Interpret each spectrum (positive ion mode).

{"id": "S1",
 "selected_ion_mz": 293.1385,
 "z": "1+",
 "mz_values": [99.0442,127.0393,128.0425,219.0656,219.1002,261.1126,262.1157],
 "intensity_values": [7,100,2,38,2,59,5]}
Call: Best ion formula, uncertain: C16H21O5+. (p = 0.55). Retention 4.4 min.

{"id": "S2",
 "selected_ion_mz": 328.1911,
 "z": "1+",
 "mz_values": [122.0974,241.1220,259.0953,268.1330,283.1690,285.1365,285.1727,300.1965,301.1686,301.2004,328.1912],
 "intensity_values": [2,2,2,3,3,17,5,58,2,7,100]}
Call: Composition C20H26NO3+; not identified further. (p = 1.00). Retention 4.4 min.

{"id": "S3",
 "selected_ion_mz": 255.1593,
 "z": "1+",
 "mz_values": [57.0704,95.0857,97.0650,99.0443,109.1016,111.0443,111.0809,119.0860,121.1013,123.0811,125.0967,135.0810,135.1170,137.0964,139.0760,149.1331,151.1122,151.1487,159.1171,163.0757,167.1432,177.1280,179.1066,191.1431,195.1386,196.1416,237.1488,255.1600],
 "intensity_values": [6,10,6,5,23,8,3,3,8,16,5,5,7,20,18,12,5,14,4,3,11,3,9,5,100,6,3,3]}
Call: Composition C14H23O4+; not identified further. (p = 0.99). Retention 4.4 min.

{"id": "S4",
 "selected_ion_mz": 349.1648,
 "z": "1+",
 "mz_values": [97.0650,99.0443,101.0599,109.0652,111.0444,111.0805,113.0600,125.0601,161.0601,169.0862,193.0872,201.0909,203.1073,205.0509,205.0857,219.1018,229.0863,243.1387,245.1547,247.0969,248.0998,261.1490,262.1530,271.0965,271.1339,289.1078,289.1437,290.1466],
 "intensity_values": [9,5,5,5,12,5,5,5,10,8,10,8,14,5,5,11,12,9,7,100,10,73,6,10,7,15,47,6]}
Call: Likely formula C19H24O6 ([M+H]+, ion C19H25O6+). (p = 0.97). Retention 4.4 min.

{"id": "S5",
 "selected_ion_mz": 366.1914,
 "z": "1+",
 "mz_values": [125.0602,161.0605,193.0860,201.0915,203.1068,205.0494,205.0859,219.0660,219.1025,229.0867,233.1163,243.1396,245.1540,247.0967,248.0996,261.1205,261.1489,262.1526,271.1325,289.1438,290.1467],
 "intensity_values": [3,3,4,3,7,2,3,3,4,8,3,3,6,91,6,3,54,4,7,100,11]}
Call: Likely formula C19H24O6 ([M+NH4]+, ion C19H28NO6+). (p = 0.96). Retention 4.4 min.

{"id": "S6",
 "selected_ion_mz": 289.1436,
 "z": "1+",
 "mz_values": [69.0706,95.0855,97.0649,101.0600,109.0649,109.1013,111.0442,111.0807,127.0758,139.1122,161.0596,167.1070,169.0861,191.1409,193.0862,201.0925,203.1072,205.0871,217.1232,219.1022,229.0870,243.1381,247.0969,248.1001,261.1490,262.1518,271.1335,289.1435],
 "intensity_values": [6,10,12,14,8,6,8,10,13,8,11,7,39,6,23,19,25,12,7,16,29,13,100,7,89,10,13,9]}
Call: Composition C17H21O4+; not identified further. (p = 1.00). Retention 4.4 min.

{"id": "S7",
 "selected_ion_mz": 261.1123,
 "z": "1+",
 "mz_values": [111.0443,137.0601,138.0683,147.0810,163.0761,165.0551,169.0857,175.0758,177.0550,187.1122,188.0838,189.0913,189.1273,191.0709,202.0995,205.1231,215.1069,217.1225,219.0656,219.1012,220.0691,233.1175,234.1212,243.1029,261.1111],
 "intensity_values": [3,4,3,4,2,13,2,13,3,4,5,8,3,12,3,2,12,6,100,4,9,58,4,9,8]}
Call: Composition C15H17O4+; not identified further. (p = 1.00). Retention 4.4 min.

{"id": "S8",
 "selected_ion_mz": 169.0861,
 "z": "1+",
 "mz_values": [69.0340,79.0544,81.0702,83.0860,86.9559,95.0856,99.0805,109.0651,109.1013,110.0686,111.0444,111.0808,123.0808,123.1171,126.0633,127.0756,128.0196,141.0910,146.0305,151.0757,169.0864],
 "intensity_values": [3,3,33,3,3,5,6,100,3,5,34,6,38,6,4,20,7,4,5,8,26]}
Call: Composition C9H13O3+; not identified further. (p = 1.00). Retention 4.4 min.

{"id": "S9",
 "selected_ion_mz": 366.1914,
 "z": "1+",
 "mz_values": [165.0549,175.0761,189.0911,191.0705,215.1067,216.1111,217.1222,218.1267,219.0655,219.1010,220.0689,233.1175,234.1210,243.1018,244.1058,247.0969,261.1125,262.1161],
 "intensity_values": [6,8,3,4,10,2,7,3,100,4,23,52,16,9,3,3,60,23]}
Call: Likely formula C19H24O6 ([M+NH4]+, ion C19H28NO6+). (p = 0.98). Retention 4.5 min.

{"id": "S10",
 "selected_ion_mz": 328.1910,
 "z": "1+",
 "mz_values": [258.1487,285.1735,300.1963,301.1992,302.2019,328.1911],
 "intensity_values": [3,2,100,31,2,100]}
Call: Composition C20H26NO3+; not identified further. (p = 0.99). Retention 4.5 min.

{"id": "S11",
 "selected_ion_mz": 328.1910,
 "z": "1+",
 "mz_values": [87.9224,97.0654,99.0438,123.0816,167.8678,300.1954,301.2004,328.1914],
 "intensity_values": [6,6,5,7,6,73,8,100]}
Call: Composition C20H26NO3+; not identified further. (p = 0.91). Retention 4.5 min.

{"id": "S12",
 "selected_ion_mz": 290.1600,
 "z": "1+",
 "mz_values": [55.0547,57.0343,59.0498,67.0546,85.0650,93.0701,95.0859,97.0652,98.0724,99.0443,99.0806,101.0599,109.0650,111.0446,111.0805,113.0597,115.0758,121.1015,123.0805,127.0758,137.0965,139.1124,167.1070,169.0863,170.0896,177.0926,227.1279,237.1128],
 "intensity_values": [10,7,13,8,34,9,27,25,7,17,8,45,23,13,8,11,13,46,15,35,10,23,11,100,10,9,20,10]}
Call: Likely formula C13H20O6 ([M+NH4]+, ion C13H24NO6+). (p = 0.91). Retention 4.5 min.

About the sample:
Organism: Homo sapiens
Instrument: Q Exactive
Method: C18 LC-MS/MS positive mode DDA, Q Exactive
Material: tooth crown (enamel and dentin)
Treatment: peroxymonosulfate bleaching
Title: phase 3 300 human teeth samples
Repository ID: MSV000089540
